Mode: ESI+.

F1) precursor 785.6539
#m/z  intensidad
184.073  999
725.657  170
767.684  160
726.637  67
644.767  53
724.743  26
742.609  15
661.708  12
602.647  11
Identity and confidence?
Level 3: SM 40:2;O2 | C45H89N2O6P | [M+H]+. Eluted at 22.4 min.

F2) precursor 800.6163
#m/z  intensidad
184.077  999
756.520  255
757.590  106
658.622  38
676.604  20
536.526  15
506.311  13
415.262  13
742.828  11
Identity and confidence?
C45H87NO8P+; most likely C45H86NO8P as [M+H]+. No structure assigned. Confidence 0.93. Eluted at 21.6 min.

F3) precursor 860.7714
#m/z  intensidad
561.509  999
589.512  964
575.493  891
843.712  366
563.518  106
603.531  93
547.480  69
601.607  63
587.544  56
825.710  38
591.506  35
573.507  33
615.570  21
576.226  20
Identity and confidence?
Composition C54H102NO6+; not identified further. Confidence 1.00. Eluted at 27.6 min.

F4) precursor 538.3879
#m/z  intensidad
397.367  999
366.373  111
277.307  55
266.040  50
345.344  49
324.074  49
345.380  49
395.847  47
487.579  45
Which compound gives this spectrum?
Fragments: 397.367 C25H49O3+, 366.373 C24H48NO+. [M+H]+ of LPE 22:0, C27H56NO7P (rule-based lipid annotation). The spectrum gives chain length, not branching or attachment site. Eluted at 13.9 min.

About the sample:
Organism or sample type: Homo sapiens
Instrument: LTQ Orbitrap Velos
Preparation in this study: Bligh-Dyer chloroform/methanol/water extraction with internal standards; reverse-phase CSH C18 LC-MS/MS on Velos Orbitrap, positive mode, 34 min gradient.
Run details: strain: HEK293T; time: 48 h; material: cells; treatment: viral protein ORF3a plasmid
Dataset: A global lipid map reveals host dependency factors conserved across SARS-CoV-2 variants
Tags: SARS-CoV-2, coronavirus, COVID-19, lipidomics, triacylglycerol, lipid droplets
